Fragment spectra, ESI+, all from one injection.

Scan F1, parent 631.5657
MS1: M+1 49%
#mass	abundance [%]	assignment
55.0551	28.1	C4H7+
57.0708	18.4	C4H9+
67.0550	45.7	C5H7+
69.0706	33.7	C5H9+
79.0548	17.1	C6H7+
81.0705	43.4	C6H9+
83.0861	20.4	C6H11+
95.0859	40.1	C7H11+
109.1015	18.9	C8H13+
631.5652	100.0	precursor
Interpretation: Best ion formula, uncertain: C41H75O4+. RT 1013 s. Collision energy 40.

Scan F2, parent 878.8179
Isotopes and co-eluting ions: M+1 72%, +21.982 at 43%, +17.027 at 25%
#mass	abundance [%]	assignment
67.0550	30.5	C5H7+
69.0706	24.6	C5H9+
71.0863	23.7	C5H11+
81.0705	36.6	C6H9+
83.0861	20.6	C6H11+
95.0860	40.0	C7H11+
109.1015	16.8	C8H13+
577.5177	100.0	C37H69O4+
579.5333	75.1	C37H71O4+
605.5494	86.6	C39H73O4+
Interpretation: triacylglycerol; TG 52:1; C55H104O6; [M+NH4]+. RT 1012 s. Collision energy 40.

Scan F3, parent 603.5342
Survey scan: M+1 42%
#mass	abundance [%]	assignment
55.0551	32.7	C4H7+
67.0550	40.4	C5H7+
69.0706	38.6	C5H9+
81.0704	39.9	C6H9+
83.0860	26.0	C6H11+
93.0703	18.2	C7H9+
95.0859	39.8	C7H11+
109.1014	16.9	C8H13+
265.2517	16.4
603.5337	100.0	precursor
Interpretation: Composition C39H71O4+; not identified further. Class: Glycerolipids. (p = 1.00). RT 996 s. Collision energy 40.

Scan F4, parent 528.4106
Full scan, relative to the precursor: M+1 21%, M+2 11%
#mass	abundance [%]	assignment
57.0708	15.6	C4H9+
71.0863	11.3	C5H11+
85.1016	13.4	C6H13+
88.1126	74.1
89.0603	100.0	C4H9O2+
102.1282	24.7
133.0860	38.6	C6H13O3+
177.1117	11.4	C8H17O4+
287.7970	9.2
371.2270	20.2	C16H35O9+
Interpretation: Composition C26H58NO9+; not identified further. Class: Organooxygen compounds. (p = 0.92). RT 1043 s. Collision energy 40.

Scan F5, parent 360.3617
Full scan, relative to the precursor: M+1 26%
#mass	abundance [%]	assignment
58.0660	25.9	C3H8N+
60.0816	1.1
65.0393	1.1
88.1127	1.8
91.0547	61.0	C7H7+
117.0701	4.3	C9H9+
119.0856	75.4	C9H11+
240.2683	6.9	C16H34N+
268.2993	13.1	C18H38N+
360.3616	100.0	precursor
Interpretation: Composition C25H46N+; not identified further. Class: Benzene and substituted derivatives. (p = 1.00). RT 1040 s. Collision energy 40.

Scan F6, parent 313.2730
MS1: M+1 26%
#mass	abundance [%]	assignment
57.0343	13.3	C3H5O+
57.0707	38.7	C4H9+
67.0549	8.8	C5H7+
69.0705	6.5	C5H9+
71.0862	19.4	C5H11+
81.0704	12.0	C6H9+
85.1017	10.4	C6H13+
95.0859	15.9	C7H11+
109.1015	8.3	C8H13+
313.2727	100.0	precursor
Interpretation: Composition C19H37O3+; not identified further. Class: Glycerolipids. (p = 1.00). RT 1011 s. Collision energy 40.

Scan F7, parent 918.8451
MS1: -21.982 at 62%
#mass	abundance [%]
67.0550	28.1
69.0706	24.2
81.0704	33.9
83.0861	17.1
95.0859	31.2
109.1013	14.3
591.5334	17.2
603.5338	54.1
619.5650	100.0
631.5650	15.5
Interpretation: Unassigned. RT 1001 s. Collision energy 40.

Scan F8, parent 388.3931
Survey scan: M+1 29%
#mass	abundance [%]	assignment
58.0660	36.0	C3H8N+
60.0815	4.9	C3H10N+
88.1126	29.4	C5H14N+
89.0600	5.0
91.0547	81.2	C7H7+
102.1279	7.8	C6H16N+
119.0856	29.7	C9H11+
268.2997	3.2
296.3303	20.4	C20H42N+
388.3926	100.0	precursor
Interpretation: Composition C27H50N+; not identified further. Class: Benzene and substituted derivatives. (p = 1.00). RT 1040 s. Collision energy 40.

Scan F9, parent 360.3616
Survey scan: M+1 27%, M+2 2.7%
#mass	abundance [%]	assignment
58.0660	27.8	C3H8N+
65.0393	1.5
88.1125	2.5
91.0547	64.9	C7H7+
117.0700	5.6	C9H9+
119.0856	84.0	C9H11+
240.2681	7.3	C16H34N+
242.2834	1.2
268.2992	14.7	C18H38N+
360.3615	100.0	precursor
Interpretation: Composition C25H46N+; not identified further. Class: Benzene and substituted derivatives. (p = 1.00). RT 1006 s. Collision energy 40.

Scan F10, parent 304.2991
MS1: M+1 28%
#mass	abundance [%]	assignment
58.0660	30.1	C3H8N+
65.0393	1.8
91.0547	84.2	C7H7+
119.0853	4.1	C9H11+
212.2368	20.0	C14H30N+
304.2990	100.0	precursor
Interpretation: Benzododecinium, CCCCCCCCCCCC[N+](C)(C)Cc1ccccc1 or a close isomer (C21H38N, [M]+). Class: Benzene and substituted derivatives. (p = 0.97). RT 1005 s. Collision energy 40.
Chance of each structure for C21H38N [M]+: Benzododecinium, CCCCCCCCCCCC[N+](C)(C)Cc1ccccc1: 0.97 | none of these: 0.03

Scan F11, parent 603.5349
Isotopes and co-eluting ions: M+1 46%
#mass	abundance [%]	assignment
55.0551	27.4	C4H7+
57.0707	21.8	C4H9+
67.0550	47.9	C5H7+
69.0706	35.8	C5H9+
79.0548	17.5	C6H7+
81.0705	51.0	C6H9+
83.0861	19.7	C6H11+
93.0702	18.7	C7H9+
95.0859	46.8	C7H11+
603.5338	100.0	precursor
Interpretation: Composition C39H71O4+; not identified further. Class: Glycerolipids. (p = 1.00). RT 1017 s. Collision energy 40.

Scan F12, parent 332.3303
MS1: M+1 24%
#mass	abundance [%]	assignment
58.0660	20.3	C3H8N+
65.0392	1.1
91.0547	51.8	C7H7+
117.0700	4.0	C9H9+
119.0856	76.0	C9H11+
212.2369	6.9	C14H30N+
240.2680	12.4	C16H34N+
332.3303	100.0	precursor
Interpretation: Best ion formula, uncertain: C23H42N+. (p = 0.79). RT 1008 s. Collision energy 40.

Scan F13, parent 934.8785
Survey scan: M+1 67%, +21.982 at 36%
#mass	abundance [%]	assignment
67.0550	37.8	C5H7+
69.0705	27.0	C5H9+
74.0972	89.4
81.0704	33.4	C6H9+
88.1127	100.0
95.0861	49.2	C7H11+
102.1280	54.6
604.5303	29.1
633.5737	33.0	C40H75NO4+•
635.5847	46.0
Interpretation: Composition C59H116NO6+; not identified further. Class: Glycerolipids. (p = 1.00). RT 1006 s. Collision energy 40.

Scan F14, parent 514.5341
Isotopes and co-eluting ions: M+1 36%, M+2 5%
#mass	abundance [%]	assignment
58.0660	50.2	C3H8N+
60.0815	4.4	C3H10N+
88.1127	32.4	C5H14N+
91.0547	40.9	C7H7+
102.1281	11.2	C6H16N+
119.0855	6.2	C9H11+
226.2538	4.7	C15H32N+
240.2685	30.0	C16H34N+
422.4692	34.9
514.5333	100.0	precursor
Interpretation: Likely formula C36H68N ([M]+, ion C36H68N+). Class: Benzene and substituted derivatives. (p = 0.95). RT 1035 s. Collision energy 40.
Chance of each structure for C36H68N [M]+: benzyl-methyl-di(tetradecyl)azanium, CCCCCCCCCCCCCC[N+](C)(CCCCCCCCCCCCCC)Cc1ccccc1: 0.30 | CCCCCCCCCCCCCCCCCCCCCCCCCCC[N+](C)(C)Cc1ccccc1 (in silico): 0.04 | CCCCCCCCCCCCCCC[N+](C)(CCCCCCCCCCCCC)Cc1ccccc1 (in silico): 0.04 | none of these: 0.62

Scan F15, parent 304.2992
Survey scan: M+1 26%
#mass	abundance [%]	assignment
58.0660	27.0	C3H8N+
60.0814	1.8
65.0391	1.2
91.0547	84.9	C7H7+
113.0599	1.3
119.0854	4.8	C9H11+
212.2165	1.1
212.2369	20.9	C14H30N+
290.9560	0.9
304.2990	100.0	precursor
Interpretation: Benzododecinium, CCCCCCCCCCCC[N+](C)(C)Cc1ccccc1 or a close isomer (C21H38N, [M]+). Class: Benzene and substituted derivatives. (p = 0.97). RT 1021 s. Collision energy 40.
Chance of each structure for C21H38N [M]+: Benzododecinium, CCCCCCCCCCCC[N+](C)(C)Cc1ccccc1: 0.97 | none of these: 0.03

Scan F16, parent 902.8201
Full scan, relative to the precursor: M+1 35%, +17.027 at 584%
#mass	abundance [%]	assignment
67.0550	36.0	C5H7+
69.0706	19.5	C5H9+
79.0548	14.6	C6H7+
81.0704	33.5	C6H9+
93.0703	11.9	C7H9+
95.0859	30.4	C7H11+
109.1015	13.5	C8H13+
601.5181	37.5	C39H69O4+
603.5341	100.0	C39H71O4+
605.5496	35.9	C39H73O4+
Interpretation: Level 3: TG 54:3 | C57H104O6 | [M+NH4]+. Only the total of carbons and double bonds is known. RT 999 s. Collision energy 40.

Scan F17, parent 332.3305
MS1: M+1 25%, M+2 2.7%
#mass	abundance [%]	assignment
58.0660	23.1	C3H8N+
65.0393	0.8
91.0547	56.2	C7H7+
117.0700	4.8	C9H9+
119.0856	82.4	C9H11+
212.2368	6.8	C14H30N+
214.2528	1.4
240.2680	12.5	C16H34N+
332.3303	100.0	precursor
Interpretation: Best ion formula, uncertain: C23H42N+. (p = 0.79). RT 1042 s. Collision energy 40.
Chance of each structure for C23H42N [M]+: dodecyl-[(4-ethylphenyl)methyl]-dimethylazanium, CCCCCCCCCCCC[N+](C)(C)Cc1ccc(CC)cc1: 0.27 | Benzyl-dimethyl-tetradecylammonium, CCCCCCCCCCCCCC[N+](C)(C)Cc1ccccc1: 0.08 | dodecyl-dimethyl-(1-phenylpropan-2-yl)azanium, CCCCCCCCCCCC[N+](C)(C)C(C)Cc1ccccc1: 0.06 | none of these: 0.59

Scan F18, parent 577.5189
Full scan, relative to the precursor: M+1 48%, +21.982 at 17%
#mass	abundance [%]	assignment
55.0551	20.8	C4H7+
57.0708	32.6	C4H9+
67.0550	29.4	C5H7+
69.0706	23.6	C5H9+
71.0863	19.2	C5H11+
81.0705	33.6	C6H9+
83.0861	21.1	C6H11+
95.0859	38.7	C7H11+
109.1015	16.7	C8H13+
577.5175	100.0	precursor
Interpretation: Composition C37H69O4+; not identified further. Class: Glycerolipids. (p = 1.00). RT 1015 s. Collision energy 40.

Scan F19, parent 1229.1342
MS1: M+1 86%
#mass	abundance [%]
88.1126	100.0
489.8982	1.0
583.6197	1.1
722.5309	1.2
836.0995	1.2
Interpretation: No confident match or formula. RT 1039 s. Collision energy 40.

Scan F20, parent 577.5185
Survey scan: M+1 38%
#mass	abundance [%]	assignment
55.0551	20.2	C4H7+
57.0708	29.1	C4H9+
67.0550	26.4	C5H7+
69.0706	23.3	C5H9+
71.0862	16.5	C5H11+
81.0705	30.9	C6H9+
83.0861	19.3	C6H11+
95.0859	33.9	C7H11+
109.1014	14.6	C8H13+
577.5182	100.0	precursor
Interpretation: Composition C37H69O4+; not identified further. Class: Glycerolipids. (p = 1.00). RT 998 s. Collision energy 40.

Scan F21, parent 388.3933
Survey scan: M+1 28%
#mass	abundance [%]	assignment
58.0660	36.3	C3H8N+
60.0816	4.2	C3H10N+
88.1126	26.1	C5H14N+
89.0601	4.1
91.0547	86.6	C7H7+
102.1282	6.2	C6H16N+
119.0857	32.2	C9H11+
268.2990	5.1
296.3305	18.9	C20H42N+
388.3929	100.0	precursor
Interpretation: Composition C27H50N+; not identified further. Class: Benzene and substituted derivatives. (p = 1.00). RT 1023 s. Collision energy 40.

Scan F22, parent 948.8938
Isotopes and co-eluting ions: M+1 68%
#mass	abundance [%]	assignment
67.0550	31.3	C5H7+
69.0706	27.0	C5H9+
71.0863	23.1	C5H11+
81.0705	40.1	C6H9+
95.0859	42.4	C7H11+
577.5182	83.8	C37H69O4+
605.5498	36.9	C39H73O4+
647.5967	41.5	C42H79O4+
649.6123	100.0	C42H81O4+
675.6278	78.4	C44H83O4+
Interpretation: Composition C60H118NO6+; not identified further. Class: Glycerolipids. (p = 0.99). RT 1035 s. Collision energy 40.

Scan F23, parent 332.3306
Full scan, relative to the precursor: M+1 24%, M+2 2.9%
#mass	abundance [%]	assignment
58.0660	24.1	C3H8N+
65.0393	1.4
79.0547	0.9
91.0547	58.0	C7H7+
117.0700	4.3	C9H9+
119.0856	81.6	C9H11+
212.2367	7.9	C14H30N+
240.2679	13.2	C16H34N+
332.3302	100.0	precursor
Interpretation: Best ion formula, uncertain: C23H42N+. (p = 0.79). RT 1025 s. Collision energy 40.
Chance of each structure for C23H42N [M]+: dodecyl-[(4-ethylphenyl)methyl]-dimethylazanium, CCCCCCCCCCCC[N+](C)(C)Cc1ccc(CC)cc1: 0.27 | Benzyl-dimethyl-tetradecylammonium, CCCCCCCCCCCCCC[N+](C)(C)Cc1ccccc1: 0.08 | dodecyl-dimethyl-(1-phenylpropan-2-yl)azanium, CCCCCCCCCCCC[N+](C)(C)C(C)Cc1ccccc1: 0.06 | none of these: 0.59

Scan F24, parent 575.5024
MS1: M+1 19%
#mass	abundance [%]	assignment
55.0551	13.7	C4H7+
57.0707	27.0	C4H9+
67.0550	48.9	C5H7+
69.0706	17.2	C5H9+
71.0863	17.4	C5H11+
79.0549	13.4	C6H7+
81.0704	54.1	C6H9+
95.0859	49.0	C7H11+
109.1013	19.4	C8H13+
575.5021	100.0	precursor
Interpretation: Composition C37H67O4+; not identified further. Class: Glycerolipids. (p = 1.00). RT 1001 s. Collision energy 40.

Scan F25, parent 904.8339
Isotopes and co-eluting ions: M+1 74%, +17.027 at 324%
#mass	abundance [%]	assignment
67.0550	34.0	C5H7+
69.0706	21.2	C5H9+
81.0704	36.0	C6H9+
83.0860	16.2	C6H11+
93.0703	12.5	C7H9+
95.0859	35.6	C7H11+
109.1015	14.9	C8H13+
603.5334	90.6	C39H71O4+
605.5483	100.0
607.5633	20.8
Interpretation: [M+NH4]+ of TG 54:2, C57H106O6 (rule-based lipid annotation). RT 1017 s. Collision energy 40.

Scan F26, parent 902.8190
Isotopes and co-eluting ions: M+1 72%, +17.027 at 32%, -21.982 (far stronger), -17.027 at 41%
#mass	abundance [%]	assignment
67.0550	28.2	C5H7+
69.0706	17.5	C5H9+
81.0705	30.4	C6H9+
83.0861	14.9	C6H11+
88.1126	38.4
95.0859	27.9	C7H11+
109.1014	11.5	C8H13+
601.5179	35.6	C39H69O4+
603.5333	100.0	C39H71O4+
605.5482	30.3
Interpretation: Composition C57H108NO6+; not identified further. Class: Glycerolipids. (p = 1.00). RT 1018 s. Collision energy 40.

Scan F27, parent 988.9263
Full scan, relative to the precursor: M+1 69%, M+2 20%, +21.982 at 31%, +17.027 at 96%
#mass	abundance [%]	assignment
74.0970	11.6
79.0548	5.4	C6H7+
81.0705	8.6	C6H9+
85.1016	8.2	C6H13+
88.1125	100.0
89.1159	15.8
95.0856	7.6	C7H11+
102.1281	45.9
116.1070	8.0
689.6334	8.9
Interpretation: Composition C63H122NO6+; not identified further. (p = 0.97). RT 1021 s. Collision energy 40.

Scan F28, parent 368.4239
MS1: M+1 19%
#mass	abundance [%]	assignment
55.0716	1.2
57.0708	5.6	C4H9+
60.0816	6.9	C3H10N+
62.9763	1.0
67.0611	0.9
71.0860	2.4	C5H11+
88.1124	1.7	C5H14N+
200.2371	4.4	C13H30N+
286.9542	1.0
368.4241	100.0	precursor
Interpretation: Composition C25H54N+; not identified further. Class: Organonitrogen compounds. (p = 0.96). RT 1019 s. Collision energy 40.

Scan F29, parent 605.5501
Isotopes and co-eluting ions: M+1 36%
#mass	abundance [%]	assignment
55.0552	17.4	C4H7+
57.0708	30.0	C4H9+
67.0550	30.6	C5H7+
69.0706	20.8	C5H9+
71.0862	17.8	C5H11+
81.0704	32.6	C6H9+
83.0861	22.5	C6H11+
88.1124	20.3
95.0858	36.4	C7H11+
605.5485	100.0	precursor
Interpretation: Likely formula C39H74O5 ([M+H-H2O]+, ion C39H73O4+). Class: Glycerolipids. (p = 0.93). RT 1030 s. Collision energy 40.

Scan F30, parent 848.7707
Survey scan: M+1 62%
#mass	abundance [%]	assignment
67.0550	40.8	C5H7+
69.0706	20.0	C5H9+
71.0861	14.1	C5H11+
79.0547	11.9	C6H7+
81.0704	36.1	C6H9+
83.0860	12.6	C6H11+
95.0860	33.5	C7H11+
549.4844	14.5
551.5031	40.7	C35H67O4+
575.5014	100.0
Interpretation: Level 3: TG 50:2 | C53H98O6 | [M+NH4]+. Sum composition; the individual chains are not resolved. RT 1041 s. Collision energy 40.

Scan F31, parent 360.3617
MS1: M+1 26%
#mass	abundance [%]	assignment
58.0660	26.1	C3H8N+
65.0393	1.4
88.1127	1.8
91.0547	57.6	C7H7+
117.0699	4.4	C9H9+
119.0856	74.4	C9H11+
240.2682	6.5	C16H34N+
242.2835	1.1
268.2990	13.2
360.3615	100.0	precursor
Interpretation: Likely formula C25H46N ([M]+, ion C25H46N+). Class: Benzene and substituted derivatives. (p = 0.97). RT 1023 s. Collision energy 40.
Chance of each structure for C25H46N [M]+: (4-ethylphenyl)methyl-dimethyl-tetradecylazanium, CCCCCCCCCCCCCC[N+](C)(C)Cc1ccc(CC)cc1: 0.49 | Cetalkonium, CCCCCCCCCCCCCCCC[N+](C)(C)Cc1ccccc1: 0.13 | none of these: 0.38

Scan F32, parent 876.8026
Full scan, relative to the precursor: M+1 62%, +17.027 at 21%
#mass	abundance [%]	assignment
67.0550	39.2	C5H7+
69.0706	21.3	C5H9+
81.0704	42.1	C6H9+
83.0860	18.9	C6H11+
95.0859	41.8	C7H11+
109.1014	17.4	C8H13+
575.5018	50.8	C37H67O4+
577.5178	100.0	C37H69O4+
579.5326	36.6
603.5334	91.4	C39H71O4+
Interpretation: triacylglycerol; TG 52:2; C55H102O6; [M+NH4]+. Sum composition; the individual chains are not resolved. RT 996 s. Collision energy 40.

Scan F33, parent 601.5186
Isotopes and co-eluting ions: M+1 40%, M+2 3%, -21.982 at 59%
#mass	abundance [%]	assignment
55.0551	33.7	C4H7+
67.0550	81.9	C5H7+
69.0705	34.5	C5H9+
79.0548	23.6	C6H7+
81.0704	73.7	C6H9+
83.0859	19.5	C6H11+
93.0703	29.2	C7H9+
95.0859	63.3	C7H11+
109.1012	21.5	C8H13+
601.5175	100.0	precursor
Interpretation: Likely formula C39H70O5 ([M+H-H2O]+, ion C39H69O4+). Class: Glycerolipids. (p = 0.91). RT 1019 s. Collision energy 40.

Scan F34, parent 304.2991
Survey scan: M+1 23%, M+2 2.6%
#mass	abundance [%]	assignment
58.0660	28.1	C3H8N+
60.0816	2.0
65.0392	1.5
91.0547	85.2	C7H7+
119.0856	4.5	C9H11+
126.1599	0.9
212.2371	21.7	C14H30N+
304.2990	100.0	precursor
Interpretation: Benzododecinium, CCCCCCCCCCCC[N+](C)(C)Cc1ccccc1 or a close isomer (C21H38N, [M]+). Class: Benzene and substituted derivatives. (p = 0.97). RT 1038 s. Collision energy 40.
Chance of each structure for C21H38N [M]+: Benzododecinium, CCCCCCCCCCCC[N+](C)(C)Cc1ccccc1: 0.97 | none of these: 0.03

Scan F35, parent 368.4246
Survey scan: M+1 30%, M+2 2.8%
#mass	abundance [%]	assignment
57.0708	7.8	C4H9+
60.0816	6.6	C3H10N+
71.0862	2.3	C5H11+
85.1012	1.1	C6H13+
88.1124	2.8	C5H14N+
140.0882	1.0
200.2366	4.7
227.0816	0.9
306.6719	1.0
368.4243	100.0	precursor
Interpretation: Composition C25H54N+; not identified further. Class: Organonitrogen compounds. (p = 0.96). RT 1036 s. Collision energy 40.

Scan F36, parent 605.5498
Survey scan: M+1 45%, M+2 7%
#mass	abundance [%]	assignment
55.0551	24.7	C4H7+
57.0707	32.3	C4H9+
67.0550	32.9	C5H7+
69.0706	28.2	C5H9+
71.0862	17.8	C5H11+
81.0704	35.7	C6H9+
83.0861	20.2	C6H11+
95.0859	39.0	C7H11+
109.1014	15.9	C8H13+
605.5491	100.0	precursor
Interpretation: Likely formula C39H74O5 ([M+H-H2O]+, ion C39H73O4+). Class: Glycerolipids. (p = 0.95). RT 996 s. Collision energy 40.

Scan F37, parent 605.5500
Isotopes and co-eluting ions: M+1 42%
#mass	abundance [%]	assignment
55.0551	21.7	C4H7+
57.0708	29.7	C4H9+
67.0550	29.6	C5H7+
69.0706	25.5	C5H9+
71.0863	17.7	C5H11+
81.0705	32.1	C6H9+
83.0861	19.3	C6H11+
95.0860	38.2	C7H11+
109.1015	15.3	C8H13+
605.5498	100.0	precursor
Interpretation: Likely formula C39H74O5 ([M+H-H2O]+, ion C39H73O4+). Class: Glycerolipids. (p = 0.96). RT 1012 s. Collision energy 40.

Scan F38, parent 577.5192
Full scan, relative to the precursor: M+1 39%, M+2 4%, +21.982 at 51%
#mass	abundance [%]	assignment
55.0551	21.7	C4H7+
57.0708	36.7	C4H9+
67.0550	30.2	C5H7+
69.0706	23.0	C5H9+
71.0862	15.8	C5H11+
81.0706	29.3	C6H9+
83.0861	18.3	C6H11+
95.0860	35.1	C7H11+
109.1011	19.5	C8H13+
577.5181	100.0	precursor
Interpretation: Composition C37H69O4+; not identified further. Class: Glycerolipids. (p = 1.00). RT 1032 s. Collision energy 40.

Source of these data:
Species: Mus musculus
MS platform: Thermo Q Exactive Plus Orbitrap
Treatment: sham surgery (control)
Material: heart
Method: positive ion mode, reversed phase C18
Time: 2 weeks post-surgery
Genotype: Fgf21 floxed control (wild type)
This injection: surgery: Sham
Data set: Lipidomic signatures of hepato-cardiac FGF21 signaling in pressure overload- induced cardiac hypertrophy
